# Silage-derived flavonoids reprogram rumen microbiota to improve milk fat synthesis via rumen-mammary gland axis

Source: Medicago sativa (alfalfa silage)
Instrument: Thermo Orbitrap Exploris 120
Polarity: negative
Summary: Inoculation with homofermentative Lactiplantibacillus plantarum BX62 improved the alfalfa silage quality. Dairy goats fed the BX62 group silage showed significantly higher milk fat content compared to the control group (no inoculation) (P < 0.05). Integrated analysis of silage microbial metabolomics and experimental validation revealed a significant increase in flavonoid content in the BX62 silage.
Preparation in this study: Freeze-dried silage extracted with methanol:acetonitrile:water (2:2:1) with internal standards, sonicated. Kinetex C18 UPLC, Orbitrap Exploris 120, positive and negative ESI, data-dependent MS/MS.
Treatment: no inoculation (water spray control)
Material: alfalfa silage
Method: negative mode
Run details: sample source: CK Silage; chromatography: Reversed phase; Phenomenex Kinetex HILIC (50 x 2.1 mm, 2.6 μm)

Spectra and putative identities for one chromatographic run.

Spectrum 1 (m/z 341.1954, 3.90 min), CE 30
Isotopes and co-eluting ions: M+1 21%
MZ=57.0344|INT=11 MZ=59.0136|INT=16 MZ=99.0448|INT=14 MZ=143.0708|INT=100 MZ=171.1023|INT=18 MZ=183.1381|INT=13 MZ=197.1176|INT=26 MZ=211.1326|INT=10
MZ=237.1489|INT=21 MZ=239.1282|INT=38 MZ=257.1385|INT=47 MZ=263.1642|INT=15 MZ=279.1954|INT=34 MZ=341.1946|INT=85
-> C18H29O6-; most likely C18H30O6 as [M-H]-. No structure assigned. Estimated probability 0.94.

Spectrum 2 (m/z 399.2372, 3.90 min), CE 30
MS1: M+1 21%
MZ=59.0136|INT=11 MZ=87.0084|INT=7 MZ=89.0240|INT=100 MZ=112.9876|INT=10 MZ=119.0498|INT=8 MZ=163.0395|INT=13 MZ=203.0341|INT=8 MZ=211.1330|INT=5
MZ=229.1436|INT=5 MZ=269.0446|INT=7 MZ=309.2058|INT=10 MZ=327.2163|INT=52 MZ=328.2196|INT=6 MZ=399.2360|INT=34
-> Ion formula C21H35O7-; adduct and structure open. Estimated probability 1.00.

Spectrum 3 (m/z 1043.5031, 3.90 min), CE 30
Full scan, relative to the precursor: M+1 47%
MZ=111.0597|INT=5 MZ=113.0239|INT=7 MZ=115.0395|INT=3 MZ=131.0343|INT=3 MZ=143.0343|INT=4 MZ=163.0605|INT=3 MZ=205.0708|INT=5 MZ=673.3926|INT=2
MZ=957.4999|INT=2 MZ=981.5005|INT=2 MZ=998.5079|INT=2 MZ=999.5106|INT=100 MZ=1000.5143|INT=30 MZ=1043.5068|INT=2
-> C51H79O22-; most likely C51H80O22 as [M-H]-. No structure assigned. Class: Prenol lipids. Estimated probability 0.98.

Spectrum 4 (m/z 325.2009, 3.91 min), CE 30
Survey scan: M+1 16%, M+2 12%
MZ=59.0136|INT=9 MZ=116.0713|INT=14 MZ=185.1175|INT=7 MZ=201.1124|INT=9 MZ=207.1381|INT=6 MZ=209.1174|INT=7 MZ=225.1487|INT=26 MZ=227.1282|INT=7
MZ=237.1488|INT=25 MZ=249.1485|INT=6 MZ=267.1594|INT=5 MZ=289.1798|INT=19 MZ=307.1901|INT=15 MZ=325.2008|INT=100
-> Ion formula C18H29O5-; adduct and structure open. Estimated probability 1.00.

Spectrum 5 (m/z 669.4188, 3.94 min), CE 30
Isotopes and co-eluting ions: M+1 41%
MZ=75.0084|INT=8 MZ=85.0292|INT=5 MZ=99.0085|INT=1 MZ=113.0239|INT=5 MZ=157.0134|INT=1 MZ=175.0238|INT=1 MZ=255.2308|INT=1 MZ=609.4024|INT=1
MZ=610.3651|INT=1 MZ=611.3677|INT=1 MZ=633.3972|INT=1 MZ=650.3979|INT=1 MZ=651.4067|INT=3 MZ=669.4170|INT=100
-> C36H61O11-; most likely C36H62O11 as [M-H]-. No structure assigned. Estimated probability 0.96.

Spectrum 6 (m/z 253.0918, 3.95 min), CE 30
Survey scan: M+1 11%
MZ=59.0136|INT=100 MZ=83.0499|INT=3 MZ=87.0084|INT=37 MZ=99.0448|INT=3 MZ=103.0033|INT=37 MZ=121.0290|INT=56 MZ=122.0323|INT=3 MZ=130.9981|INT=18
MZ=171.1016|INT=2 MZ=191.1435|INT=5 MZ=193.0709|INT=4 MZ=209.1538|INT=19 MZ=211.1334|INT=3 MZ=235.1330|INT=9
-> Ion formula C9H17O8-; adduct and structure open. Estimated probability 0.99.
Possible structures for C7H14O6 [M+CH3COO]- (probability): Quebrachitol, COC1C(O)C(O)C(O)C(O)C1O 10%; Methyl beta-galactoside, COC1OC(CO)C(O)C(O)C1O 4%; none of these 86%

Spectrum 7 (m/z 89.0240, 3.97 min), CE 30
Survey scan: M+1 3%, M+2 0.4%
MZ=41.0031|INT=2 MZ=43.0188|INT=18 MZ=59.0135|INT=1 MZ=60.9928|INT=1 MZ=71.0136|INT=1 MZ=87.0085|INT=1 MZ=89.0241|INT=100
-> Ion formula C3H5O3-; adduct and structure open. Estimated probability 1.00.

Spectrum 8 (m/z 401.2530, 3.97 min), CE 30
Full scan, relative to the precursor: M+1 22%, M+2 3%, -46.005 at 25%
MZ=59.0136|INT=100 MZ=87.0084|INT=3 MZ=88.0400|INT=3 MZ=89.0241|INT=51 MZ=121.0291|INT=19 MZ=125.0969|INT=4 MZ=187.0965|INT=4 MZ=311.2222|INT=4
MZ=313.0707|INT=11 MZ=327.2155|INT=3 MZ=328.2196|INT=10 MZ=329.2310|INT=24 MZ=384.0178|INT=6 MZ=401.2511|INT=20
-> Ion formula probably C21H37O7-. Estimated probability 0.89.

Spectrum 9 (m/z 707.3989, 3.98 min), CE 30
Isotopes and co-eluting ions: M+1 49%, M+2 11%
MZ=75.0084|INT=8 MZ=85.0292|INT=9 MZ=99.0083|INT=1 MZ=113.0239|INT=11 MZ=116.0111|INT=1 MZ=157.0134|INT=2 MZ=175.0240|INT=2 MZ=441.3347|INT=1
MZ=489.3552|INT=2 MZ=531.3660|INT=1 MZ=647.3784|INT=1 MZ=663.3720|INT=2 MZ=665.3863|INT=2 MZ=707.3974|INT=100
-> C38H59O12-; most likely C38H60O12 as [M-H]-. No structure assigned. Estimated probability 0.98.

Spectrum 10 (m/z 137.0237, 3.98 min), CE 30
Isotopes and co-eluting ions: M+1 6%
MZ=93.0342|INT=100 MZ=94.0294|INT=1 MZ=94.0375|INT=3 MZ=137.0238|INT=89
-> C7H5O3-; most likely C7H6O3 as [M-H]-. No structure assigned. Estimated probability 0.99.
Possible structures for C7H6O3 [M-H]- (probability): 4-Hydroxybenzoic acid, O=C(O)c1ccc(O)cc1 24%; Salicylic acid, O=C(O)c1ccccc1O 15%; 3-oxocyclohexa-1,4-diene-1-carboxylic acid, O=C1C=CCC(C(=O)O)=C1 3%; none of these 58%

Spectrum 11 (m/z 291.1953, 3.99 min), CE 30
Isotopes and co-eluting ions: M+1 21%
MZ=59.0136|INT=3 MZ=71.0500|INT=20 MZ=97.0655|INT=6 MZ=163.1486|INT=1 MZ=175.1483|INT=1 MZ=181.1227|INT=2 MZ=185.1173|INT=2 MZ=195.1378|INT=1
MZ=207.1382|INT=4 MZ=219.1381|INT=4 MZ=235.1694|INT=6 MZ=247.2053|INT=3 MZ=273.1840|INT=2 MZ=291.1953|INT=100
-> Ion formula C18H27O3-; adduct and structure open. Class: Fatty Acyls. May be an in-source fragment. Estimated probability 1.00.

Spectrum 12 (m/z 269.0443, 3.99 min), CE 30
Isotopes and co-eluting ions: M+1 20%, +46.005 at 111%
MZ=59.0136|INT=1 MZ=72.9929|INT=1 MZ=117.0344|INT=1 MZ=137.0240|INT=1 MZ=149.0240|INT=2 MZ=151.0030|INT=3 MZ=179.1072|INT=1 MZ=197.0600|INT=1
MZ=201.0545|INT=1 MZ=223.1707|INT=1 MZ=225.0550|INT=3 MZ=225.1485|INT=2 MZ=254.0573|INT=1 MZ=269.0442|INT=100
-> Ion formula C15H9O5-; adduct and structure open. Class: Flavonoids. Estimated probability 1.00.

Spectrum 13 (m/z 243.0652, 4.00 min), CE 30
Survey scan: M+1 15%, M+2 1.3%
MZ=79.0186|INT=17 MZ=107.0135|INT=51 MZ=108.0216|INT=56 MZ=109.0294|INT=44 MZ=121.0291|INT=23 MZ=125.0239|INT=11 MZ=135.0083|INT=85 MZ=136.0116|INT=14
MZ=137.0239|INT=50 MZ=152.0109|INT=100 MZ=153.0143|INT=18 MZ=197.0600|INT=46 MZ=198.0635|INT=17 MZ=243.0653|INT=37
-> Ion formula C14H11O4-; adduct and structure open. Estimated probability 1.00.

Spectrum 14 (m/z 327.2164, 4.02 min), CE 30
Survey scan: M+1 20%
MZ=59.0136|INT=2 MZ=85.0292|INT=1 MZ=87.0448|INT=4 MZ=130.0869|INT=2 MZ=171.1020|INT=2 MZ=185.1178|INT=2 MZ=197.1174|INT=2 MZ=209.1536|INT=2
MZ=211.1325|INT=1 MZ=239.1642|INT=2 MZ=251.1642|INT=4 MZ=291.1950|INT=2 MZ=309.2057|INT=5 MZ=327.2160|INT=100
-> Ion formula C18H31O5-; adduct and structure open. Estimated probability 1.00.

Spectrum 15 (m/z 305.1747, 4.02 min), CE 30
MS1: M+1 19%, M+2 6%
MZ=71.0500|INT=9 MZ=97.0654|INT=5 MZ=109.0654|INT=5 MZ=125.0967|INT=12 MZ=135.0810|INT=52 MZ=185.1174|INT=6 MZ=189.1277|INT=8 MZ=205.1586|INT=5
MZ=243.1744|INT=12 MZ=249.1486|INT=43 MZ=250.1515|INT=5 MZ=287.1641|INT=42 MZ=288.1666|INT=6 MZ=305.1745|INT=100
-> Ion formula C18H25O4-; adduct and structure open. Estimated probability 1.00.

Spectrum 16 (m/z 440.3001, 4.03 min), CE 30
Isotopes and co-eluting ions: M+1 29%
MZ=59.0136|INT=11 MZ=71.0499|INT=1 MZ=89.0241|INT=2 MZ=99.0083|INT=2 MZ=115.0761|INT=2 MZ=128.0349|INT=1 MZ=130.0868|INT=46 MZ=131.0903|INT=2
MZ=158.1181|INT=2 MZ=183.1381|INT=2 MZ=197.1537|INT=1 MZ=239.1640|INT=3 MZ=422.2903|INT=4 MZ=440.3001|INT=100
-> C24H42NO6-; most likely C24H43NO6 as [M-H]-. No structure assigned. Class: Carboxylic acids and derivatives. Estimated probability 0.94.

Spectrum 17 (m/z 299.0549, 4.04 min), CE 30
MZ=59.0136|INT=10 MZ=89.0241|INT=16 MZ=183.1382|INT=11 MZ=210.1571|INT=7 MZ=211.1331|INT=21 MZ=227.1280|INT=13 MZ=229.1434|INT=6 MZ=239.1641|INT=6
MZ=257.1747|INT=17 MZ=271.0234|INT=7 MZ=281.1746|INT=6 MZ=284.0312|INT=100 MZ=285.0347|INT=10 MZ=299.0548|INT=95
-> C16H11O6-; most likely C16H12O6 as [M-H]-. No structure assigned. Estimated probability 0.95.
Possible structures for C16H12O6 [M-H]- (probability): COc1ccc(C=C2Oc3cc(O)cc(O)c3C2=O)cc1O 10%; none of these 90%

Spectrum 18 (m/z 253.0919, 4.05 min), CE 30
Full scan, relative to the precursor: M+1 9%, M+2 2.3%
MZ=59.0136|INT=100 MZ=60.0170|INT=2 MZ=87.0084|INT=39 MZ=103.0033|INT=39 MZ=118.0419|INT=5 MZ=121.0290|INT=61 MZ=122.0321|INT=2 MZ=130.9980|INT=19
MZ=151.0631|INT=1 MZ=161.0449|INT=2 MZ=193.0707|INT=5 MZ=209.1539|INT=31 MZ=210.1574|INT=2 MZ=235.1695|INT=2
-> Ion formula C9H17O8-; adduct and structure open. Estimated probability 0.99.
Possible structures for C7H14O6 [M+CH3COO]- (probability): Quebrachitol, COC1C(O)C(O)C(O)C(O)C1O 10%; Methyl beta-galactoside, COC1OC(CO)C(O)C(O)C1O 4%; none of these 86%

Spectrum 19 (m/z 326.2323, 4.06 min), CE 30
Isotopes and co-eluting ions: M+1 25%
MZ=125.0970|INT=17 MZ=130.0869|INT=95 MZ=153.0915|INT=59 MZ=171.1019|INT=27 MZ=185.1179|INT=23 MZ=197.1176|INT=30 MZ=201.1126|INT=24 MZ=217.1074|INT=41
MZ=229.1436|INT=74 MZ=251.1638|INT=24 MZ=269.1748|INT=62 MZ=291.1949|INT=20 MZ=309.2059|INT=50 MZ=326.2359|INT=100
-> No annotation.

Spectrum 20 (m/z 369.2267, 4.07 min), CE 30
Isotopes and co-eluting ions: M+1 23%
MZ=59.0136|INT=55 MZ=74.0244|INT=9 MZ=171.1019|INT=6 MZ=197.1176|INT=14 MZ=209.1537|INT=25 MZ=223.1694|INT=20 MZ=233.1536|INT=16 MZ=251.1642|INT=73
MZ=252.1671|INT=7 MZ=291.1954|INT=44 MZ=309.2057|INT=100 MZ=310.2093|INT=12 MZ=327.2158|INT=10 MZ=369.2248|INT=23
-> Ion formula C20H33O6-; adduct and structure open. Estimated probability 1.00.

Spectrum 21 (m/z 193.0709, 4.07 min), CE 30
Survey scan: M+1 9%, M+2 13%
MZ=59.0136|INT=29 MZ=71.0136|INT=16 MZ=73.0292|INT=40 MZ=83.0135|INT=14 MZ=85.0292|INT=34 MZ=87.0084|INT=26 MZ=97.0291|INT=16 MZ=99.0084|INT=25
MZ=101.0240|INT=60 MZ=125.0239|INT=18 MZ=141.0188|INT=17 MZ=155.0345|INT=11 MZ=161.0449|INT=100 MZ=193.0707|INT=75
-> C7H14O6, [M-H]-: Quebrachitol or an isomer (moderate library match). COC1C(O)C(O)C(O)C(O)C1O A positional isomer or stereoisomer could give the same spectrum. Compound class: Organooxygen compounds.

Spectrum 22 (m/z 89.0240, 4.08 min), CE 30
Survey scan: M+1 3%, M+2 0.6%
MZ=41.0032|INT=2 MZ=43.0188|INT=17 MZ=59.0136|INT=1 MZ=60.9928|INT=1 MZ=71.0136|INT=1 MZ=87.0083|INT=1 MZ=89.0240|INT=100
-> Ion formula C3H5O3-; adduct and structure open. May be an in-source fragment. Estimated probability 1.00.

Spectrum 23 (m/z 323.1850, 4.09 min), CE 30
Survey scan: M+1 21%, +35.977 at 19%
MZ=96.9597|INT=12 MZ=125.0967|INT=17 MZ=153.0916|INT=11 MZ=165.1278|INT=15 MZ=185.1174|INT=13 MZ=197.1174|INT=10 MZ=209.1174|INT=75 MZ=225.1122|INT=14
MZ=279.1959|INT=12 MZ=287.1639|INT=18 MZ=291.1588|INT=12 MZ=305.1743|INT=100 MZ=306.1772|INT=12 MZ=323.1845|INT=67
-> Ion formula C18H27O5-; adduct and structure open. Estimated probability 1.00.

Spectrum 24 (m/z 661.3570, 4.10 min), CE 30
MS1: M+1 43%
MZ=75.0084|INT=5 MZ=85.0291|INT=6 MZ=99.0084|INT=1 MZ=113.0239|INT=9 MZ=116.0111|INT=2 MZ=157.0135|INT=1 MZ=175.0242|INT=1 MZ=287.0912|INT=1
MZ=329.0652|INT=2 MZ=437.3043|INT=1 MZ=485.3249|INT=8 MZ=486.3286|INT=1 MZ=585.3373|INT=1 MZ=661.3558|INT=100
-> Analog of Olean-12-en-28-oic acid, 3-(beta-D-glucopyranuronosyloxy)-23-hydroxy-, (3beta,5xi,9xi,18xi)- (CC1(C)CCC2(C(=O)O)CCC3(C)C(=CCC4C5(C)CCC(OC6OC(C(=O)O)C(O)C(O)C6O)C(C)(CO)C5CCC43C)C2C1); mass difference +13.9793, +O -H2. (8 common, 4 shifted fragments) So [M-H]- of C36H54O11. Reads as CH2 oxidized to a carbonyl. The link is tentative.

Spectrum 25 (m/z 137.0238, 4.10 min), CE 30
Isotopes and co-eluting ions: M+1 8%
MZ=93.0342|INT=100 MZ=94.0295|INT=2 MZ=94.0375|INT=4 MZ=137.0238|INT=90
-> C7H5O3-; most likely C7H6O3 as [M-H]-. No structure assigned. Estimated probability 0.99.
Possible structures for C7H6O3 [M-H]- (probability): 4-Hydroxybenzoic acid, O=C(O)c1ccc(O)cc1 24%; Salicylic acid, O=C(O)c1ccccc1O 15%; 3-oxocyclohexa-1,4-diene-1-carboxylic acid, O=C1C=CCC(C(=O)O)=C1 3%; none of these 58%

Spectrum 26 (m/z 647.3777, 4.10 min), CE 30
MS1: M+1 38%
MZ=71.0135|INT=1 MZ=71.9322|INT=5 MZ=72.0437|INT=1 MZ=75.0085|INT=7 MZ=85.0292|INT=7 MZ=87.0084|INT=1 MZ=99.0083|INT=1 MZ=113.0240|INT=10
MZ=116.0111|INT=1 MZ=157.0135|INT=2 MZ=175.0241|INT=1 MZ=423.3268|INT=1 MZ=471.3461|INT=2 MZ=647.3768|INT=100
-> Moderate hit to Olean-12-en-28-oic acid, 3-(beta-D-glucopyranuronosyloxy)-23-hydroxy-, (3beta,5xi,9xi,18xi)-, CC1(C)CCC2(C(=O)O)CCC3(C)C(=CCC4C5(C)CCC(OC6OC(C(=O)O)C(O)C(O)C6O)C(C)(CO)C5CCC43C)C2C1; C36H56O10 as [M-H]-. The formula is firmer than the structure. (Lipids and lipid-like molecules / Prenol lipids)

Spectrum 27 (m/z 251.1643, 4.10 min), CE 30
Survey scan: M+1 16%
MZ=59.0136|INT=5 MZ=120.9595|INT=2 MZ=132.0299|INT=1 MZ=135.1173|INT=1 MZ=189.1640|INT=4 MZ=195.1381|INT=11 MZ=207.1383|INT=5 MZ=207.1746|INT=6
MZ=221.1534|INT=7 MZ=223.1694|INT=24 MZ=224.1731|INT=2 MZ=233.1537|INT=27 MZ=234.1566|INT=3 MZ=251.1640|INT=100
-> Ion formula C15H23O3-; adduct and structure open. Estimated probability 1.00.

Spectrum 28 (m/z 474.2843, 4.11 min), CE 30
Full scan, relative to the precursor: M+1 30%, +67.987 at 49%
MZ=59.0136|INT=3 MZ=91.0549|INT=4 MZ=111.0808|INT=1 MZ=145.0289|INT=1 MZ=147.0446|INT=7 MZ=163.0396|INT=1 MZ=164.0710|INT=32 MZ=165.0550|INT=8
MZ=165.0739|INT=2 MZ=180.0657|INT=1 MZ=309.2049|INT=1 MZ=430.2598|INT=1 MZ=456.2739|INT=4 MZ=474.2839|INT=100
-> C27H40NO6-; most likely C27H41NO6 as [M-H]-. No structure assigned. Estimated probability 0.97.

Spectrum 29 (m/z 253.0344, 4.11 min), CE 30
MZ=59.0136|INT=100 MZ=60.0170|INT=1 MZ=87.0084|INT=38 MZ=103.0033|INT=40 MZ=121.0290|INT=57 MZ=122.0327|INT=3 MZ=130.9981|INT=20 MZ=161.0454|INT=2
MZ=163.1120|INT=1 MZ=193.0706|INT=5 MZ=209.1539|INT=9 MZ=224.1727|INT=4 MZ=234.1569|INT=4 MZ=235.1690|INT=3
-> Ion formula C11H9O7-; adduct and structure open. Class: Benzene and substituted derivatives. Estimated probability 1.00.

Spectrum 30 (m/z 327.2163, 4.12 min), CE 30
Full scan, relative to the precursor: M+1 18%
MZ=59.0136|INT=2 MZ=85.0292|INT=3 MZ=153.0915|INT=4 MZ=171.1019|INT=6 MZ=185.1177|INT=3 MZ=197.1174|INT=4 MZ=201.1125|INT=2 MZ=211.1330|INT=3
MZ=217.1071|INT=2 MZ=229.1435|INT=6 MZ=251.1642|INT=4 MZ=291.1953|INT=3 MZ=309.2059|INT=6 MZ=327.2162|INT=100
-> Ion formula C18H31O5-; adduct and structure open. Class: Fatty Acyls. Estimated probability 1.00.

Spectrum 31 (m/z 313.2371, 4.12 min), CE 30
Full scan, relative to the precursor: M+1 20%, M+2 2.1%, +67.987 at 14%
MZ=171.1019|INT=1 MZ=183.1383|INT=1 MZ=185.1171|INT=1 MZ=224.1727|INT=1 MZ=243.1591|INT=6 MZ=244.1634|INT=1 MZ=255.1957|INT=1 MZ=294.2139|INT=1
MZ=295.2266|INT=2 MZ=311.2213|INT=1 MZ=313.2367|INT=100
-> Ion formula C18H33O4-; adduct and structure open. Class: Fatty Acyls. Estimated probability 1.00.

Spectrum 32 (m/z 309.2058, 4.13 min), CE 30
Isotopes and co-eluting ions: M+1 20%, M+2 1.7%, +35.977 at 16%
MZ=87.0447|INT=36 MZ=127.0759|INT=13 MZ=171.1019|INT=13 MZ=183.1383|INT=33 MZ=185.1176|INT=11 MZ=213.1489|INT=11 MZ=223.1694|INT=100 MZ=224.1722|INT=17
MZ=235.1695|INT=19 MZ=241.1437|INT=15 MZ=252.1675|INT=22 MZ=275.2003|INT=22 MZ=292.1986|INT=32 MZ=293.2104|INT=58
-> Ion formula C18H29O4-; adduct and structure open. Estimated probability 0.99.

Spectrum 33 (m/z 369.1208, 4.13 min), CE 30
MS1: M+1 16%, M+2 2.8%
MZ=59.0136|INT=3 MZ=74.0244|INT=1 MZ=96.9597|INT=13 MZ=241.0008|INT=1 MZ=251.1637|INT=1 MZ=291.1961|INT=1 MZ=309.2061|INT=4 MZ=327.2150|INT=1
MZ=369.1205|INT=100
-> C14H25O9S-; most likely C14H26O9S as [M-H]-. No structure assigned. Estimated probability 0.97.
Possible structures for C14H26O9S [M-H]- (probability): C=CC(CCCCC)OC1OC(CO)C(O)C(OS(=O)(=O)O)C1O (in silico) 9%; C=CC(CCCCC)OC1OC(COS(=O)(=O)O)C(O)C(O)C1O 6%; C=CCCCCCCOC1OC(COS(=O)(=O)O)C(O)C(O)C1O 4%; C=CC(CCCCC)OC1OC(CO)C(O)C(O)C1OS(=O)(=O)O (in silico) 3%; none of these 78%
